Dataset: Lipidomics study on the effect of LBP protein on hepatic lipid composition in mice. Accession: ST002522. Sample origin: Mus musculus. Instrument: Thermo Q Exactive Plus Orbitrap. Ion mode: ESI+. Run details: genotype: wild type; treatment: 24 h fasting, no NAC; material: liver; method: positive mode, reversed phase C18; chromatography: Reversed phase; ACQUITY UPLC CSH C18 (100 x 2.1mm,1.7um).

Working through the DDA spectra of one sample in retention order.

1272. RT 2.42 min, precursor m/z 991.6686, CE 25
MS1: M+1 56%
991.6750 <102> <precursor>; 510.3578 <35>; 496.3385 <1000>;
478.3275 <148>; 184.0730 <527> <C5H15NO4P+>; 104.1072 <535> <C5H14NO+>
What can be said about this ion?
The ion is C48H101N2O14P2+. Likely class: Glycerophospholipids. (p = 0.99)

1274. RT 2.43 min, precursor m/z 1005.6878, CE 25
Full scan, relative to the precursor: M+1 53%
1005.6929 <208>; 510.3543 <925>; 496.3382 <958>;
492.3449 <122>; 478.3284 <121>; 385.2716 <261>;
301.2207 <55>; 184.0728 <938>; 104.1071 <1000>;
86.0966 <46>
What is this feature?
Unassigned.

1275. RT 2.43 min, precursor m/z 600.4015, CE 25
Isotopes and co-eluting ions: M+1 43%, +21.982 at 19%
473.2645 <32>; 327.2886 <74> <C20H39O3+>; 184.0729 <1000> <C5H15NO4P+>;
104.1071 <63> <C5H14NO+>; 86.0968 <42> <C5H12N+>
What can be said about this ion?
Level 3: LPC 24:4 | C32H58NO7P | [M+H]+.

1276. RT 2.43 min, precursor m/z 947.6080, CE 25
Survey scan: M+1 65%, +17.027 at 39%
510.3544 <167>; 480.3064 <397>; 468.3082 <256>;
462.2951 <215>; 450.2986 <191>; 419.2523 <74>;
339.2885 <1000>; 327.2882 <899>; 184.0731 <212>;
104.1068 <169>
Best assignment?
Unassigned.

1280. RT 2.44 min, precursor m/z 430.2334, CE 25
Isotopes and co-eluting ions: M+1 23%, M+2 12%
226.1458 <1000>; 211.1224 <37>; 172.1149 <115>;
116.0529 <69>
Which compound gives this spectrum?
Unassigned.

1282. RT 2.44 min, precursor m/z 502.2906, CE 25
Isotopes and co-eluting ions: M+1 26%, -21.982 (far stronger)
502.2921 <205> <precursor>; 459.2469 <1000> <C21H41NaO7P+ (C2H5N lost)>; 443.2528 <56> <C21H41NaO6P+ (C2H5NO lost)>;
441.2367 <194> <C21H39NaO6P+ (C2H7NO lost)>; 361.2723 <621> <C21H38NaO3+>; 339.2879 <100> <C19H40NaO3+>;
203.1788 <86>; 200.2006 <59> <C12H26NO+>; 119.0857 <60> <C9H11+>;
88.1123 <68> <C5H14N+>
Annotation?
Ion formula probably C23H46NNaO7P+. Likely class: Glycerophospholipids. (p = 0.65)

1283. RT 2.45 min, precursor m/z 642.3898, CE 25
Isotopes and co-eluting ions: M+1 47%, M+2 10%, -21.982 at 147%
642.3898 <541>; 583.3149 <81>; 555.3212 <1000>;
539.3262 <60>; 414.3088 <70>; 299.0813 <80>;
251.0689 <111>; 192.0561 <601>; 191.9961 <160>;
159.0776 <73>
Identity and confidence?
No confident match or formula.

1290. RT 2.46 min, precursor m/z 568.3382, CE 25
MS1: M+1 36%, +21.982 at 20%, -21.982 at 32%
568.3384 <54> <precursor>; 184.0729 <1000> <C5H15NO4P+>; 104.1072 <77> <C5H14NO+>;
86.0968 <45> <C5H12N+>
Best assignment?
Fragments are those of a lysophosphatidylcholine. Mass fits LPC 22:6, C30H50NO7P, as [M+H]+. The chain is known only by its carbons and double bonds.

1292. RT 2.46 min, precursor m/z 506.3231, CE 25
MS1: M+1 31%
463.2171 <39>; 447.2779 <42>; 365.3042 <1000> <C23H41O3+>;
334.3097 <77> <C22H40NO+>; 291.2675 <62> <C20H35O+>; 184.0730 <65> <C5H15NO4P+>;
104.1071 <146> <C5H14NO+>; 95.0860 <44> <C7H11+>; 86.0968 <51> <C5H12N+>;
81.0703 <42> <C6H9+>
What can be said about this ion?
The ion is C25H49NO7P+. Likely class: Glycerophospholipids. (p = 1.00)

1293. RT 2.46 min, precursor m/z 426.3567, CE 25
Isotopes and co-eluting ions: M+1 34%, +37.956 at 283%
426.3571 <1000> <precursor>; 373.2734 <20>; 367.2836 <79> <C22H39O4+ (C3H9N lost)>;
355.2626 <60>; 265.2511 <29>; 166.0858 <24> <C9H12NO2+>;
144.1017 <21>; 120.0805 <22> <C8H10N+>; 85.0288 <555> <C4H5O2+>
What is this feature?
[M+H]+ of CAR 18:1, C25H47NO4 (rule-based lipid annotation).

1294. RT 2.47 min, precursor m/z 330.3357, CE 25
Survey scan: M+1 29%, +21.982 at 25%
330.3357 <1000> <precursor>; 312.3253 <22> <C20H42NO+ (H2O lost)>; 106.0861 <6>
Annotation?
The ion is C20H44NO2+. (p = 1.00)

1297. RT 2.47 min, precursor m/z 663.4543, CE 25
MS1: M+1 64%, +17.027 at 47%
663.4529 <182> <precursor>; 607.3903 <426> <C38H56O4P+ (C4H8 lost)>; 551.3271 <748> <C34H48O4P+>;
495.2647 <1000> <C30H40O4P+>; 439.2018 <208>; 383.1396 <31> <C22H24O4P+>;
185.0764 <34>; 184.0728 <237>
What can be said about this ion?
C42H63O4P, seen as [M+H]+. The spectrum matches Tris(2,4-di-tert-butylphenyl)phosphate, C(C)(C)(C)c1ccc(OP(=O)(Oc2ccc(C(C)(C)C)cc2C(C)(C)C)Oc2ccc(C(C)(C)C)cc2C(C)(C)C)c(C(C)(C)C)c1 (MSI level 2). A positional isomer or stereoisomer could give the same spectrum.

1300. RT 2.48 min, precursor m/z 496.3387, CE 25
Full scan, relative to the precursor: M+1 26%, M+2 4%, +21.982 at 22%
496.3386 <436> <precursor>; 478.3282 <140> <C24H49NO6P+ (H2O lost)>; 313.2731 <30>;
184.0730 <1000> <C5H15NO4P+>; 104.1072 <737> <C5H14NO+>; 86.0968 <64> <C5H12N+>
Annotation?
Fragments are those of a lysophosphatidylcholine. Mass fits LPC 16:0, C24H50NO7P, as [M+H]+. Branching and the place of the chain on the backbone are not determined.

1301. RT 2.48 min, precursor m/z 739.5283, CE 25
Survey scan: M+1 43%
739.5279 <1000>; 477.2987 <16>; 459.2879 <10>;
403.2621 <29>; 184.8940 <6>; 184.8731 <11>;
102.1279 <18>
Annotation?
Not annotated.

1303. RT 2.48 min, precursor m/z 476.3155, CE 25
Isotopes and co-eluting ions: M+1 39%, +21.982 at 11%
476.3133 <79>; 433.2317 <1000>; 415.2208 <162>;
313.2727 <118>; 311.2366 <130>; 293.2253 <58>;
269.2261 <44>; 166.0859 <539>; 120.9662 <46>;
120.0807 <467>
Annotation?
Unknown.

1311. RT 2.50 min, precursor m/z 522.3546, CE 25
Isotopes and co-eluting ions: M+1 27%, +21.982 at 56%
522.3539 <254> <precursor>; 504.3439 <86> <C26H51NO6P+ (H2O lost)>; 184.0729 <1000> <C5H15NO4P+>;
104.1071 <443> <C5H14NO+>; 86.0967 <40> <C5H12N+>
Annotation?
Lipid: LPC 18:1 (C26H52NO7P, [M+H]+). The chain is known only by its carbons and double bonds.

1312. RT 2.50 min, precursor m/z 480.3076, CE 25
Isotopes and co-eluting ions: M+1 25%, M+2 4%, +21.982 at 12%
339.2884 <1000>; 308.2945 <70> <C20H38NO+>; 265.2519 <40> <C18H33O+>;
155.0093 <38>
What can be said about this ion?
Lipid: LPE 18:1 (C23H46NO7P, [M+H]+).

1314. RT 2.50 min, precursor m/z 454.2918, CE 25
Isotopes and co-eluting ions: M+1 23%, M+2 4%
393.2383 <41>; 313.2727 <1000>; 282.2781 <62>;
155.0103 <42> <C3H8O5P+>
What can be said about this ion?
[M+H]+ of LPE 16:0, C21H44NO7P (rule-based lipid annotation). Branching and the place of the chain on the backbone are not determined.

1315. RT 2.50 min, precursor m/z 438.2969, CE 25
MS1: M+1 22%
438.2961 <432> <precursor>; 420.2862 <335> <C21H43NO5P+ (H2O lost)>; 364.2603 <104> <C18H39NO4P+ (C3H6O2 lost)>;
284.2940 <509> <C18H38NO+>; 266.2835 <1000> <C18H36N+>; 239.1479 <30>;
155.0099 <62> <C3H8O5P+>
Identity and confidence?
C21H44NO6P, seen as [M+H]+: LPE O-16:1. Double-bond position and branching are not determined. Belongs to ether lysophosphatidylethanolamine.

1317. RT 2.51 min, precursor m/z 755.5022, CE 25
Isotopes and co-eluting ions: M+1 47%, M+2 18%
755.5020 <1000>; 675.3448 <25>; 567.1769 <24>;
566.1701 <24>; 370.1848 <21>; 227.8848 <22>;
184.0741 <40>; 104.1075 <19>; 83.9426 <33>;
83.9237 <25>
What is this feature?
Unknown.

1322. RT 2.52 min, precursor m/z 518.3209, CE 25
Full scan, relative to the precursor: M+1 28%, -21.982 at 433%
518.3208 <301> <precursor>; 459.2470 <1000> <C21H41NaO7P+ (C3H9N lost)>; 313.2729 <62> <C19H37O3+>;
146.9814 <98> <C2H5NaO4P+>; 104.1072 <774> <C5H14NO+>; 86.0968 <97> <C5H12N+>
What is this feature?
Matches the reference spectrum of LPC 16:0: C24H50NO7P, ion [M+Na]+. The spectrum gives chain length, not branching or attachment site.

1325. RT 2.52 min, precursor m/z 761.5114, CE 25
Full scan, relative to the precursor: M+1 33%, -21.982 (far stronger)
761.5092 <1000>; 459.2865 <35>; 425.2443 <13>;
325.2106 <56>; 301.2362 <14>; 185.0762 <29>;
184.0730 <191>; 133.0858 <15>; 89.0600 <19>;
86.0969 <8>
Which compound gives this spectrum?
Unassigned.

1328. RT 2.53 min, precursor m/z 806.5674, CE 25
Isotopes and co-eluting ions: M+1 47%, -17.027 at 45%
806.5638 <64> <precursor>; 184.0730 <1000> <C5H15NO4P+>; 86.0968 <49> <C5H12N+>
Best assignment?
PC 38:6, C46H80NO8P, [M+H]+; phosphatidylcholine by its class-specific fragments. Sum composition; the individual chains are not resolved.

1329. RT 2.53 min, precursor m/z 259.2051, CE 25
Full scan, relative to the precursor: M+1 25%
259.2049 <1000> <precursor>; 241.1948 <185> <C18H25+ (H2O lost)>; 201.1635 <210> <C15H21+ (C3H6O lost)>;
185.1334 <163> <C14H17+ (C4H10O lost)>; 175.1476 <891> <C13H19+ (C5H8O lost)>; 145.1005 <155> <C11H13+>;
135.0800 <165> <C9H11O+>; 119.0857 <230> <C9H11+>; 95.0860 <135> <C7H11+>;
85.0651 <213> <C5H9O+>
Annotation?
The ion is C18H27O+. Likely class: Prenol lipids. (p = 1.00)

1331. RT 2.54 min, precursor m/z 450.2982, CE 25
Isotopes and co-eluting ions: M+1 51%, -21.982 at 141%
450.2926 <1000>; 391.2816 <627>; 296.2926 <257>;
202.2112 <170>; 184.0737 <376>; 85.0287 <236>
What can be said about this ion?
No annotation.

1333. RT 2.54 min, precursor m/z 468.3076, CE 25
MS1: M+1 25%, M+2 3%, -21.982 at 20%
468.3095 <31> <precursor>; 407.2555 <46> <C20H40O6P+ (C2H7NO lost)>; 327.2885 <1000> <C20H39O3+>;
296.2943 <64> <C19H38NO+>; 155.0100 <48> <C3H8O5P+>
What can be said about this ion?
[M+H]+ of LPE 17:0, C22H46NO7P (rule-based lipid annotation).

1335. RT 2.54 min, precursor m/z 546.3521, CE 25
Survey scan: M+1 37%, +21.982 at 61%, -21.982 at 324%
546.3515 <475> <precursor>; 487.2784 <1000> <C23H45NaO7P+ (C3H9N lost)>; 341.3042 <365> <C21H41O3+>;
184.0731 <155>; 146.9815 <669> <C2H5NaO4P+>; 104.1072 <278> <C5H14NO+>;
86.0968 <177>
Which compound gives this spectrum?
C26H54NO7P, seen as [M+Na]+: LPC 18:0. The spectrum gives chain length, not branching or attachment site.

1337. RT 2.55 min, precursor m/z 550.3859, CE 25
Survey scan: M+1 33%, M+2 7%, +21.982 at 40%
550.3834 <34> <precursor>; 184.0729 <1000> <C5H15NO4P+>; 86.0968 <37>
Annotation?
[M+H]+ of LPC 20:1, C28H56NO7P (rule-based lipid annotation).

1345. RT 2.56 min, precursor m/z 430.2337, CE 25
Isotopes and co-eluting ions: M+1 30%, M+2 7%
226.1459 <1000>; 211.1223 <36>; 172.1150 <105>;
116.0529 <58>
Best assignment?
Unknown.

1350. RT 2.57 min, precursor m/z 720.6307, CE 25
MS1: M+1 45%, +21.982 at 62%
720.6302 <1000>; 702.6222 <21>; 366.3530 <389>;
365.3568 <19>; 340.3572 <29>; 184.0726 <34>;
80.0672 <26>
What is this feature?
Unassigned.

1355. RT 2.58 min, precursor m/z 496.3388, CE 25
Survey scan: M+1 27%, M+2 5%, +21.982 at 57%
496.3383 <404> <precursor>; 478.3282 <141> <C24H49NO6P+ (H2O lost)>; 184.0729 <1000> <C5H15NO4P+>;
104.1071 <741> <C5H14NO+>; 86.0968 <51> <C5H12N+>
Which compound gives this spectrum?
LPC 16:0, C24H50NO7P, [M+H]+; lysophosphatidylcholine by its class-specific fragments. The spectrum gives chain length, not branching or attachment site.

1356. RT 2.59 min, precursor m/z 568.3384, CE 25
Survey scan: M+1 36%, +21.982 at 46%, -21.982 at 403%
568.3376 <62> <precursor>; 184.0729 <1000> <C5H15NO4P+>; 104.1072 <85> <C5H14NO+>;
86.0968 <43> <C5H12N+>
What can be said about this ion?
Lipid: LPC 22:6 (C30H50NO7P, [M+H]+). Double-bond position and branching are not determined.

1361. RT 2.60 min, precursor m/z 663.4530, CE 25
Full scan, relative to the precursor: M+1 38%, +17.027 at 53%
663.4608 <127> <precursor>; 607.3903 <369> <C38H56O4P+ (C4H8 lost)>; 551.3273 <646> <C34H48O4P+>;
495.2648 <1000> <C30H40O4P+>; 439.2015 <204>; 184.0729 <88>
Identity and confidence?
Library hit: Tris(2,4-di-tert-butylphenyl)phosphate; C42H63O4P; [M+H]+; CC(C)(C)c1ccc(OP(=O)(Oc2ccc(C(C)(C)C)cc2C(C)(C)C)Oc2ccc(C(C)(C)C)cc2C(C)(C)C)c(C(C)(C)C)c1. Class: Organic acids and derivatives / Organic phosphoric acids and derivatives.

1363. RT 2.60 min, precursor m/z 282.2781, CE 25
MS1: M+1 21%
282.2784 <1000> <precursor>; 265.2513 <48>; 264.2682 <31> <C18H34N+ (H2O lost)>;
252.2686 <60> <C17H34N+ (CH2O lost)>; 247.2405 <48>; 199.9657 <32>;
135.1165 <31> <C10H15+>; 97.1014 <40> <C7H13+>; 95.0858 <39> <C7H11+>;
83.0858 <49> <C6H11+>
Which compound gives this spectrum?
The ion is C18H36NO+. (p = 0.99).
Chance of each structure for C18H35NO [M+H]+: 0.16 CCCCCCCCCCCCCC=CCC(N)C=O (in silico); 0.84 something else

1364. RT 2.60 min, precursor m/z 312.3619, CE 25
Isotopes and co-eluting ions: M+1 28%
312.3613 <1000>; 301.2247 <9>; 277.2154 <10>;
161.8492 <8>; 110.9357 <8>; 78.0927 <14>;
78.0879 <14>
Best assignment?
Unknown.

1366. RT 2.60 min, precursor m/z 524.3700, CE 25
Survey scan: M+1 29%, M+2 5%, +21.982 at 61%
524.3700 <286> <precursor>; 506.3594 <94> <C26H53NO6P+ (H2O lost)>; 184.0729 <1000> <C5H15NO4P+>;
104.1071 <384> <C5H14NO+>; 86.0968 <41> <C5H12N+>
What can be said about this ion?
Level 3: LPC 18:0 | C26H54NO7P | [M+H]+. Branching and the place of the chain on the backbone are not determined.

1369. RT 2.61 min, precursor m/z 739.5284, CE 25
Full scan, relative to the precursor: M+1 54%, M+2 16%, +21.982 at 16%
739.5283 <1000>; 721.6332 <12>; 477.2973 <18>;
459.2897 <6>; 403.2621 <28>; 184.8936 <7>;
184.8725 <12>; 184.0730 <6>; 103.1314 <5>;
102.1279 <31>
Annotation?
No confident match or formula.

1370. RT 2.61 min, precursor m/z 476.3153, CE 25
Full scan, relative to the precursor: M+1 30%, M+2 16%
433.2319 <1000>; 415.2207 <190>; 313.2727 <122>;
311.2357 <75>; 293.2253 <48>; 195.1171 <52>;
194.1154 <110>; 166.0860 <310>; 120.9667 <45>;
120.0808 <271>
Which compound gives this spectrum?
Unknown.
